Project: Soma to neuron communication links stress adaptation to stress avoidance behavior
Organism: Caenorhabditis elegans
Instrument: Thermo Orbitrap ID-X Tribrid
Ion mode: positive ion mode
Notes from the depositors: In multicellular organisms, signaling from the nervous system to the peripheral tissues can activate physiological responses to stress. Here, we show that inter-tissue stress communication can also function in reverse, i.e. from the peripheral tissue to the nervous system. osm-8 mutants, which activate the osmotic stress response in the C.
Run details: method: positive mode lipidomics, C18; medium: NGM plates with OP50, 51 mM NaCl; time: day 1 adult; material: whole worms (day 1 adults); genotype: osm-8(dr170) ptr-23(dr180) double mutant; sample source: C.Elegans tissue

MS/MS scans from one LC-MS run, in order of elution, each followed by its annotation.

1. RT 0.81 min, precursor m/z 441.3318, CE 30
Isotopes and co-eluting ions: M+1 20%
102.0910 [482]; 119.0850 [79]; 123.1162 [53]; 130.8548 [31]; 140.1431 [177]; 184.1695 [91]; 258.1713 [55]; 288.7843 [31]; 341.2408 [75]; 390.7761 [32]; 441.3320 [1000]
Ion C24H45N2O5+, likely [M+H]+ of C24H44N2O5; structure open. Estimated probability 0.97.
Peak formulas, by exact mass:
441.3320 C24H45N2O5+ (precursor)
184.1695 C11H22NO+
140.1431 C9H18N+
123.1162 C9H15+
119.0850 C9H11+
102.0910 C5H12NO+
Candidates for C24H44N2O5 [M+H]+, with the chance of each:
CC1(C)CC(OC(=O)CCC(=O)OC2CC(C)(C)N(CCO)C(C)(C)C2)CC(C)(C)N1 (in silico), p=0.12
none of these, p=0.88

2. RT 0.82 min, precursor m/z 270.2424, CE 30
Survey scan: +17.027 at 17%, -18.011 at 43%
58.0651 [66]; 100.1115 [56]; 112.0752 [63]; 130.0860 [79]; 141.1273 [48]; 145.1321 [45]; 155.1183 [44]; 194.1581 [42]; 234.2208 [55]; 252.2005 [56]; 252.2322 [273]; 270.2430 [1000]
Ion C16H32NO2+, likely [M+H]+ of C16H31NO2; structure open. Estimated probability 0.85.
Peak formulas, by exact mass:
270.2430 C16H32NO2+ (precursor)
252.2322 C16H30NO+ (H2O lost)
234.2208 C16H28N+ (2 H2O lost)
141.1273 C9H17O+
130.0860 C6H12NO2+
112.0752 C6H10NO+
100.1115 C6H14N+
58.0651 C3H8N+

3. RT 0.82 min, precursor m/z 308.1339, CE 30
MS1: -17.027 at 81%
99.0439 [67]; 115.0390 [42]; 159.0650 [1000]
Ion C12H22NO8+, likely [M+NH4]+ of C12H18O8; structure open. Estimated probability 0.99.
Peak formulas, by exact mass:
159.0650 C7H11O4+
115.0390 C5H7O3+
99.0439 C5H7O2+
Candidates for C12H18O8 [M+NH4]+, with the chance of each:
2,3-diacetyloxypropyl 2-acetyloxypropanoate, CC(=O)OCC(COC(=O)C(C)OC(C)=O)OC(C)=O, p=0.11
2-(3-acetyloxypropanoyloxy)ethyl 3-acetyloxypropanoate, CC(=O)OCCC(=O)OCCOC(=O)CCOC(C)=O, p=0.08
CC(=O)OCC(COC(C)=O)OC(=O)C(C)OC(C)=O (in silico), p=0.03
5-(1,3-diacetyloxypropan-2-yloxy)-5-oxopentanoic acid, CC(=O)OCC(COC(C)=O)OC(=O)CCCC(=O)O, p=0.03
none of these, p=0.75

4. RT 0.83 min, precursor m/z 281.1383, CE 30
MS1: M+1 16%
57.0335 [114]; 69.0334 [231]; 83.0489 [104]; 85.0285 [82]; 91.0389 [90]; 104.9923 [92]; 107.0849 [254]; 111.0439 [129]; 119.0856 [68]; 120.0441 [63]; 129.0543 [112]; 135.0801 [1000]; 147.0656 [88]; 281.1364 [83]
Composition C15H21O5+; not identified further. Estimated probability 1.00.
Peak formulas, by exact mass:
281.1364 C15H21O5+ (precursor)
147.0656 C6H11O4+
135.0801 C9H11O+
129.0543 C6H9O3+
119.0856 C9H11+
111.0439 C6H7O2+
107.0849 C8H11+
91.0389 C3H7O3+
85.0285 C4H5O2+
83.0489 C5H7O+
69.0334 C4H5O+
57.0335 C3H5O+
Candidates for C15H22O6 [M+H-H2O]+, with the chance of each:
Cc1ccc(C2OC(CO)C(O)C(C(O)CO)O2)cc1C, p=0.27
Cc1ccc(C2OCC(O)C(C(O)C(O)CO)O2)cc1C, p=0.09
Cc1ccc(C2OCC(O)C(C(O)C(O)CO)O2)c(C)c1, p=0.07
none of these, p=0.57

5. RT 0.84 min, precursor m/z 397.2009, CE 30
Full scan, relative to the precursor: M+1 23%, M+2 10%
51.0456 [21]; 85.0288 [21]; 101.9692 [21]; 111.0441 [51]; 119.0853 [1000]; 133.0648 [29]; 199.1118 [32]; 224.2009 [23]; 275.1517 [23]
Composition C24H29O5+; not identified further. Estimated probability 0.96.
Peak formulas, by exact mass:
119.0853 C9H11+
111.0441 C6H7O2+
Candidates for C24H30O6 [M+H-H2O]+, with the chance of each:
Dimethyldibenzylidene sorbitol, Cc1ccc(C2OC3COC(c4ccc(C)c(C)c4)OC3C(C(O)CO)O2)cc1C, p=0.21
Cc1ccc(C)c(C2OC3COC(c4cc(C)ccc4C)OC3C(C(O)CO)O2)c1, p=0.07
none of these, p=0.72

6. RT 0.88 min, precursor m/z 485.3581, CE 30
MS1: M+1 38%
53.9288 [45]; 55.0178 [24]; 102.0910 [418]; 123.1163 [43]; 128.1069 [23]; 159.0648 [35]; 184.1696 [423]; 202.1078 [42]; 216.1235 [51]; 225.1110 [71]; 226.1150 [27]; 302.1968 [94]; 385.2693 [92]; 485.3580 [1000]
Ion C26H49N2O6+, likely [M+H]+ of C26H48N2O6; structure open. Class: Piperidines. Estimated probability 0.97.
Peak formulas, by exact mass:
485.3580 C26H49N2O6+ (precursor)
385.2693 C20H37N2O5+
225.1110 C12H17O4+
216.1235 C10H18NO4+
202.1078 C9H16NO4+
184.1696 C11H22NO+
159.0648 C7H11O4+
128.1069 C7H14NO+
123.1163 C9H15+
102.0910 C5H12NO+
55.0178 C3H3O+
Candidates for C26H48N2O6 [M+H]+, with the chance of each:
CC1(C)CC(OC(=O)CCC(=O)OC2CC(C)(C)N(CCO)C(C)(C)C2)CC(C)(C)N1CCO, p=0.49
CCON1C(C)(C)CC(OC(=O)CCC(=O)OC2CC(C)(C)N(OCC)C(C)(C)C2)CC1(C)C, p=0.05
none of these, p=0.46

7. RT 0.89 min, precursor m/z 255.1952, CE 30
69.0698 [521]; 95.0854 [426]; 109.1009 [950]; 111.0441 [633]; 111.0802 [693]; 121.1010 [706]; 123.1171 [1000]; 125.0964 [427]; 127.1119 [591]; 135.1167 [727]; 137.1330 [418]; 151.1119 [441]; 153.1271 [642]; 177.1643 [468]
Ion C15H27O3+, likely [M+H]+ of C15H26O3; structure open. Estimated probability 0.95.
Peak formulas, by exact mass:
177.1643 C13H21+ (C2H6O3 lost)
153.1271 C10H17O+
151.1119 C10H15O+
137.1330 C10H17+
135.1167 C10H15+
127.1119 C8H15O+
125.0964 C8H13O+
123.1171 C9H15+
121.1010 C9H13+
111.0802 C7H11O+
111.0441 C6H7O2+
109.1009 C8H13+
95.0854 C7H11+
69.0698 C5H9+
Candidates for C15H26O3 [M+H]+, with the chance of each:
6-Acetoxydihydrotheaspirane, CC(=O)OC1(C)CCCC(C)(C)C12CCC(C)O2, p=0.10
none of these, p=0.90

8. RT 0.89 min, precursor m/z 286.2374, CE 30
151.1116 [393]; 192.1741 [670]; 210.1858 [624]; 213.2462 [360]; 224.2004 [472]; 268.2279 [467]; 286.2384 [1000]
Composition C16H32NO3+; not identified further. Estimated probability 0.97.
Peak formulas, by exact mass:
286.2384 C16H32NO3+ (precursor)
224.2004 C14H26NO+ (C2H6O2 lost)
210.1858 C13H24NO+ (C3H8O2 lost)
192.1741 C13H22N+ (C3H10O3 lost)
151.1116 C10H15O+
Candidates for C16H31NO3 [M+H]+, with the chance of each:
COCCOC1CCN(CC2(O)CCC(C)CC2)CC1, p=0.11
CC1CCC(O)(CN2CCC(OCCCO)CC2)CC1, p=0.05
none of these, p=0.84

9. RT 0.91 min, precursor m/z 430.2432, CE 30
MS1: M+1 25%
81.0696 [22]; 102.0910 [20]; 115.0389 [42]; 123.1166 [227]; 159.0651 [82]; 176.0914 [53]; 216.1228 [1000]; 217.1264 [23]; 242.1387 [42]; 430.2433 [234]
Composition C21H36NO8+; not identified further. Class: Carboxylic acids and derivatives. Estimated probability 0.99.
Peak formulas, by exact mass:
430.2433 C21H36NO8+ (precursor)
242.1387 C12H20NO4+
216.1228 C10H18NO4+
176.0914 C7H14NO4+
159.0651 C7H11O4+
123.1166 C9H15+
115.0389 C5H7O3+

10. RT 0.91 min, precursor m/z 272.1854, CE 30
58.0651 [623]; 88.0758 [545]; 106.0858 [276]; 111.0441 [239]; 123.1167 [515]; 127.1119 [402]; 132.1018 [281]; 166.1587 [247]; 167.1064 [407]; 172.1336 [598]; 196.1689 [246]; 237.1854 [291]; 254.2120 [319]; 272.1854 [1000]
Composition C14H26NO4+; not identified further. Estimated probability 0.95.
Peak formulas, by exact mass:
272.1854 C14H26NO4+ (precursor)
196.1689 C12H22NO+ (C2H4O3 lost)
172.1336 C9H18NO2+
167.1064 C10H15O2+
166.1587 C11H20N+
132.1018 C6H14NO2+
127.1119 C8H15O+
123.1167 C9H15+
111.0441 C6H7O2+
106.0858 C4H12NO2+
88.0758 C4H10NO+
58.0651 C3H8N+

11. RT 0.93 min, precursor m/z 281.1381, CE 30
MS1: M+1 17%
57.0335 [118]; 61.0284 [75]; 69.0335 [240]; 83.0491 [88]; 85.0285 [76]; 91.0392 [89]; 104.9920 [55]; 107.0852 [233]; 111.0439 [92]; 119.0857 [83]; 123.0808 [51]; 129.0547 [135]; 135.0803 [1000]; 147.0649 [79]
Composition C15H21O5+; not identified further. Estimated probability 1.00.
Peak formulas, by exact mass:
147.0649 C6H11O4+
135.0803 C9H11O+
129.0547 C6H9O3+
123.0808 C8H11O+
119.0857 C9H11+
111.0439 C6H7O2+
107.0852 C8H11+
91.0392 C3H7O3+
85.0285 C4H5O2+
83.0491 C5H7O+
69.0335 C4H5O+
61.0284 C2H5O2+
57.0335 C3H5O+
Candidates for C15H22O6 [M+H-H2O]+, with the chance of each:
Cc1ccc(C2OC(CO)C(O)C(C(O)CO)O2)cc1C, p=0.27
Cc1ccc(C2OCC(O)C(C(O)C(O)CO)O2)cc1C, p=0.09
Cc1ccc(C2OCC(O)C(C(O)C(O)CO)O2)c(C)c1, p=0.07
none of these, p=0.57

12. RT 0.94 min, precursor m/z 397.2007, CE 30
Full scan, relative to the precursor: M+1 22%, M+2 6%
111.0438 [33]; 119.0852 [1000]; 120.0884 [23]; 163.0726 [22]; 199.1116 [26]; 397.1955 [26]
Composition C24H29O5+; not identified further. Estimated probability 0.96.
Peak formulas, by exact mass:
397.1955 C24H29O5+ (precursor)
119.0852 C9H11+

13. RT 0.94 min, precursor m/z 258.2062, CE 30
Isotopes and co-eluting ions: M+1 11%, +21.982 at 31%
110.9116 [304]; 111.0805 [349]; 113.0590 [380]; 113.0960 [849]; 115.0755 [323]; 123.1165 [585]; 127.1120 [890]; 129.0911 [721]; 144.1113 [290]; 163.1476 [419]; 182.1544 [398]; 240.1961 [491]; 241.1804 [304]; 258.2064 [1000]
Best ion formula, uncertain: C14H28NO3+. Estimated probability 0.83.
Peak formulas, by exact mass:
258.2064 C14H28NO3+ (precursor)
240.1961 C14H26NO2+ (H2O lost)
182.1544 C11H20NO+ (C3H8O2 lost)
163.1476 C12H19+ (C2H9NO3 lost)
129.0911 C7H13O2+
127.1120 C8H15O+
123.1165 C9H15+
115.0755 C6H11O2+
113.0960 C7H13O+
113.0590 C6H9O2+
111.0805 C7H11O+

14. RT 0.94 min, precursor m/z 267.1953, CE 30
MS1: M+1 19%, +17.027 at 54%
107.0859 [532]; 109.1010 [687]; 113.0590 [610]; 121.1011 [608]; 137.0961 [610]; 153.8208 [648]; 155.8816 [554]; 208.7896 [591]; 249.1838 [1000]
Composition C16H27O3+; not identified further. Estimated probability 0.95.
Peak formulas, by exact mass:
249.1838 C16H25O2+ (H2O lost)
137.0961 C9H13O+
121.1011 C9H13+
113.0590 C6H9O2+
109.1010 C8H13+
107.0859 C8H11+
Candidates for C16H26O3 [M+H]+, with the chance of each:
3,5-diethyl-5-(2-ethyl-5-oxohexyl)furan-2-one, CCC1=CC(CC)(CC(CC)CCC(C)=O)OC1=O, p=0.14
Ilicic acid, methyl ester, C=C(C(=O)OC)C1CCC2(C)CCCC(C)(O)C2C1, p=0.05
3-[(E)-4,6,8-trimethylnon-2-en-2-yl]oxolane-2,5-dione, CC(=CC(C)CC(C)CC(C)C)C1CC(=O)OC1=O, p=0.04
none of these, p=0.77

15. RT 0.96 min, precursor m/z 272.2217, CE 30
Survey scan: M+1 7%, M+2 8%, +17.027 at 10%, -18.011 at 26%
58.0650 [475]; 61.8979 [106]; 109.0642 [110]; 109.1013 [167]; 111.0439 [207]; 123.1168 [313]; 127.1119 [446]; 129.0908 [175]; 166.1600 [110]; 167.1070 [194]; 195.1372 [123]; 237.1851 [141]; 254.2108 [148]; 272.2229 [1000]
Composition C15H30NO3+; not identified further. Estimated probability 1.00.
Peak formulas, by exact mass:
272.2229 C15H30NO3+ (precursor)
254.2108 C15H28NO2+ (H2O lost)
237.1851 C15H25O2+ (H2O + NH3 lost)
195.1372 C12H19O2+ (C3H11NO lost)
129.0908 C7H13O2+
127.1119 C8H15O+
123.1168 C9H15+
111.0439 C6H7O2+
109.1013 C8H13+
109.0642 C7H9O+

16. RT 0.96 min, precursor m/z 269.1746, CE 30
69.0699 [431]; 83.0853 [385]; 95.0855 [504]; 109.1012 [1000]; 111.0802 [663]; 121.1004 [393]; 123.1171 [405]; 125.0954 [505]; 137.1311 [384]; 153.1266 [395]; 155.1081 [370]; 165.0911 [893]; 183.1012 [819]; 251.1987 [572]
Composition C15H25O4+; not identified further. Estimated probability 0.97.
Peak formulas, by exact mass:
183.1012 C10H15O3+ (C5H10O lost)
165.0911 C10H13O2+
153.1266 C10H17O+
125.0954 C8H13O+
123.1171 C9H15+
121.1004 C9H13+
111.0802 C7H11O+
109.1012 C8H13+
95.0855 C7H11+
83.0853 C6H11+
69.0699 C5H9+
Candidates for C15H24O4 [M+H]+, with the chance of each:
bis(3-methylbut-2-enyl) pentanedioate, CC(C)=CCOC(=O)CCCC(=O)OCC=C(C)C, p=0.16
bis(pent-4-enyl) pentanedioate, C=CCCCOC(=O)CCCC(=O)OCCCC=C, p=0.06
9-prop-2-enoyloxynonyl prop-2-enoate, C=CC(=O)OCCCCCCCCCOC(=O)C=C, p=0.03
none of these, p=0.75

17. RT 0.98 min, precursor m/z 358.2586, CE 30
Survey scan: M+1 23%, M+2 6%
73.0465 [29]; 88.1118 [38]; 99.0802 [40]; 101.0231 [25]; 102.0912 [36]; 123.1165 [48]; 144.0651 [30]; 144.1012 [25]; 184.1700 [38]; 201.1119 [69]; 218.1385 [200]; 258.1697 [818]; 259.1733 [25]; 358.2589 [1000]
Ion C19H36NO5+, likely [M+H]+ of C19H35NO5; structure open. Class: Fatty Acyls. Estimated probability 0.94.
Peak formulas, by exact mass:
358.2589 C19H36NO5+ (precursor)
258.1697 C13H24NO4+
218.1385 C10H20NO4+
201.1119 C10H17O4+
184.1700 C11H22NO+
123.1165 C9H15+
102.0912 C5H12NO+
99.0802 C6H11O+
88.1118 C5H14N+
Candidates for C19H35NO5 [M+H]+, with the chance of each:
CCC(CC)(C(=O)OC)C(=O)OCCN1C(C)(C)CC(O)CC1(C)C, p=0.16
CCCCOC(=O)CCC(=O)OCCN1C(C)(C)CC(O)CC1(C)C (in silico), p=0.13
none of these, p=0.71

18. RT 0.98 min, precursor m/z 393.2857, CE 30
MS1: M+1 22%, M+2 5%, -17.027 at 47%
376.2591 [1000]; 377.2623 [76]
Composition C21H37N4O3+; not identified further. Estimated probability 0.93.
Peak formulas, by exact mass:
376.2591 C21H34N3O3+ (NH3 lost)

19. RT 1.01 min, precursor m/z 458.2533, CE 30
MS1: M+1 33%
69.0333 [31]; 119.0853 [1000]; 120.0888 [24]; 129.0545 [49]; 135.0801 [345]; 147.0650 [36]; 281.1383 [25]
Level 4: C26H36NO6+.
Peak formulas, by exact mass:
135.0801 C9H11O+
129.0545 C6H9O3+
119.0853 C9H11+

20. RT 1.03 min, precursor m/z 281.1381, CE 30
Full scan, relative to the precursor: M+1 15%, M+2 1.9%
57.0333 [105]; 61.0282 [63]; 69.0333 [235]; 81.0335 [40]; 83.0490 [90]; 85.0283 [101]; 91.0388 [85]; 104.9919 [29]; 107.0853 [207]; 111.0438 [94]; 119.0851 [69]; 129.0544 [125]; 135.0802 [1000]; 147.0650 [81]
Composition C15H21O5+; not identified further. Estimated probability 1.00.
Peak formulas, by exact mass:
147.0650 C6H11O4+
135.0802 C9H11O+
129.0544 C6H9O3+
119.0851 C9H11+
111.0438 C6H7O2+
107.0853 C8H11+
91.0388 C3H7O3+
85.0283 C4H5O2+
83.0490 C5H7O+
81.0335 C5H5O+
69.0333 C4H5O+
61.0282 C2H5O2+
57.0333 C3H5O+
Candidates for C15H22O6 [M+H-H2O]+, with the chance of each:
Cc1ccc(C2OC(CO)C(O)C(C(O)CO)O2)cc1C, p=0.27
Cc1ccc(C2OCC(O)C(C(O)C(O)CO)O2)cc1C, p=0.09
Cc1ccc(C2OCC(O)C(C(O)C(O)CO)O2)c(C)c1, p=0.07
none of these, p=0.57

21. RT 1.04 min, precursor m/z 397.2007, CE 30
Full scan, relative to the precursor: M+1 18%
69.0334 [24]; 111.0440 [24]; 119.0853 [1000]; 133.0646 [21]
Composition C24H29O5+; not identified further. Estimated probability 0.96.
Peak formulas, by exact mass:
119.0853 C9H11+

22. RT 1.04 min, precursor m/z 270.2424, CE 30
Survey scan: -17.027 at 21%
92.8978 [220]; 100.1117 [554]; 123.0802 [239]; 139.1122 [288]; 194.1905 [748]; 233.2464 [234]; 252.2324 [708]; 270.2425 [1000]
Composition C16H32NO2+; not identified further. Estimated probability 0.98.
Peak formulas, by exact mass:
270.2425 C16H32NO2+ (precursor)
252.2324 C16H30NO+ (H2O lost)
194.1905 C13H24N+ (C3H8O2 lost)
139.1122 C9H15O+
123.0802 C8H11O+
100.1117 C6H14N+

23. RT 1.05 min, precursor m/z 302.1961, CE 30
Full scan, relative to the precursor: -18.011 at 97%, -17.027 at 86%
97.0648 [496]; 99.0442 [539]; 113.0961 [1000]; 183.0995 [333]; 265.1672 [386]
Composition C15H28NO5+; not identified further. Estimated probability 0.93.
Peak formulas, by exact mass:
265.1672 C15H23NO3+•
113.0961 C7H13O+
99.0442 C5H7O2+
97.0648 C6H9O+

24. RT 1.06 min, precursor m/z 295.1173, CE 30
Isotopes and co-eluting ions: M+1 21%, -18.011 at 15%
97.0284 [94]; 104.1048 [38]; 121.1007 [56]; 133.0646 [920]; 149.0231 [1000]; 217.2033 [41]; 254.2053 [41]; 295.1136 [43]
Composition C15H19O6+; not identified further. Estimated probability 0.99.
Peak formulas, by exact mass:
295.1136 C15H19O6+ (precursor)
149.0231 C8H5O3+
133.0646 C9H9O+
121.1007 C9H13+
97.0284 C5H5O2+

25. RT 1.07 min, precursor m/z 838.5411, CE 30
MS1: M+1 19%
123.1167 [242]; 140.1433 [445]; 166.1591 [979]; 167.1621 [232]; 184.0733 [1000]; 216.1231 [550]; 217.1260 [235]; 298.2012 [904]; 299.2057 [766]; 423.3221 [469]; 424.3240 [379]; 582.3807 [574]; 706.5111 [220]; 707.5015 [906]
Level 4: C49H77NO8P+.
Peak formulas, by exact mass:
582.3807 C36H55O4P+•
423.3221 C22H48O5P+
298.2012 C16H28NO4+
216.1231 C10H18NO4+
184.0733 C5H15NO4P+
166.1591 C11H20N+
140.1433 C9H18N+
123.1167 C9H15+

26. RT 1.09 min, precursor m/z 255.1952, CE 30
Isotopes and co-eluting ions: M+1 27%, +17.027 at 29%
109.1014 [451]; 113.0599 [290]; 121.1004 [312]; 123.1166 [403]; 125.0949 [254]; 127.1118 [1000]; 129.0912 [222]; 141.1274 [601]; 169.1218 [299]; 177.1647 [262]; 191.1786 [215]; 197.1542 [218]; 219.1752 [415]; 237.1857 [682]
Composition C15H27O3+; not identified further. Estimated probability 1.00.
Peak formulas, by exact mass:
197.1542 C12H21O2+ (C3H6O lost)
191.1786 C14H23+ (CH2O2 + H2O lost)
169.1218 C10H17O2+ (C5H10O lost)
141.1274 C9H17O+
129.0912 C7H13O2+
127.1118 C8H15O+
125.0949 C8H13O+
123.1166 C9H15+
121.1004 C9H13+
113.0599 C6H9O2+
109.1014 C8H13+

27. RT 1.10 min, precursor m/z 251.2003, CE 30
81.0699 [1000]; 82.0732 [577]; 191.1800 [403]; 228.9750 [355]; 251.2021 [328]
Composition C16H27O2+; not identified further. Estimated probability 0.93.
Peak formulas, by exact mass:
251.2021 C16H27O2+ (precursor)
191.1800 C14H23+ (C2H4O2 lost)
81.0699 C6H9+
Candidates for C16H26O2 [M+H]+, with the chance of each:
CC(=O)OCC1CC=C(CCC=C(C)C)CC1C, p=0.15
none of these, p=0.85

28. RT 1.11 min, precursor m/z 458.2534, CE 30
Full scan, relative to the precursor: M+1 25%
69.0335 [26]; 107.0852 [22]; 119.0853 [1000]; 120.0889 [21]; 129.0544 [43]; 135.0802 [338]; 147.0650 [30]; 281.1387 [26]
Formula only (level 4): ion C26H36NO6+; adduct uncertain.
Peak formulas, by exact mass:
135.0802 C9H11O+
129.0544 C6H9O3+
119.0853 C9H11+

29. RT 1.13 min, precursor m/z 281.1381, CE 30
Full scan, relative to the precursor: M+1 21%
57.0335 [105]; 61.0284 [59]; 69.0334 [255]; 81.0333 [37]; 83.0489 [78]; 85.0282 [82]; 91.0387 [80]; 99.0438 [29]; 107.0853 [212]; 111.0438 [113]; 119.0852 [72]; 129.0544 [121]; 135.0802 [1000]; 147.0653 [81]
Composition C15H21O5+; not identified further. Estimated probability 1.00.
Peak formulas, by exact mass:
147.0653 C6H11O4+
135.0802 C9H11O+
129.0544 C6H9O3+
119.0852 C9H11+
111.0438 C6H7O2+
107.0853 C8H11+
91.0387 C3H7O3+
85.0282 C4H5O2+
83.0489 C5H7O+
69.0334 C4H5O+
61.0284 C2H5O2+
57.0335 C3H5O+
Candidates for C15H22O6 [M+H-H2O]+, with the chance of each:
Cc1ccc(C2OC(CO)C(O)C(C(O)CO)O2)cc1C, p=0.27
Cc1ccc(C2OCC(O)C(C(O)C(O)CO)O2)cc1C, p=0.09
Cc1ccc(C2OCC(O)C(C(O)C(O)CO)O2)c(C)c1, p=0.07
none of these, p=0.57

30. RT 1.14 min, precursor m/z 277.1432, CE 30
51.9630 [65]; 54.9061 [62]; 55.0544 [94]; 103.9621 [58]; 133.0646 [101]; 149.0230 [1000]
Composition C16H21O4+; not identified further. Estimated probability 0.97.
Peak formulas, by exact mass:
149.0230 C8H5O3+
133.0646 C9H9O+
55.0544 C4H7+

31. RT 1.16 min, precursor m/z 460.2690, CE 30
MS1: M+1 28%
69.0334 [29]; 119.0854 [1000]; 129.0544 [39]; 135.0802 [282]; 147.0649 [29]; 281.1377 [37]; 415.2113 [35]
Formula only (level 4): ion C26H38NO6+; adduct uncertain.
Peak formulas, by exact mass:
135.0802 C9H11O+
119.0854 C9H11+

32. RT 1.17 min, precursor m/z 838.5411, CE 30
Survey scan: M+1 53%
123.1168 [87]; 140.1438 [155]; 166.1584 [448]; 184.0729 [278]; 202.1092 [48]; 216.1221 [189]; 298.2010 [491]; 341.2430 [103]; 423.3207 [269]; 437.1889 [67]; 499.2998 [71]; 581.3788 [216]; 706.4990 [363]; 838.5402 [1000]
The ion is best explained as C49H77NO8P+.
Peak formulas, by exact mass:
838.5402 C49H77NO8P+ (precursor)
437.1889 C33H25O+
298.2010 C16H28NO4+
216.1221 C10H18NO4+
184.0729 C5H15NO4P+
166.1584 C11H20N+
140.1438 C9H18N+
123.1168 C9H15+

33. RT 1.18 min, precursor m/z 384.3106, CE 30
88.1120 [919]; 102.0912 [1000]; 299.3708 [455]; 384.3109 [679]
Composition C22H42NO4+; not identified further. Estimated probability 0.93.
Peak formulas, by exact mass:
384.3109 C22H42NO4+ (precursor)
102.0912 C5H12NO+
88.1120 C5H14N+
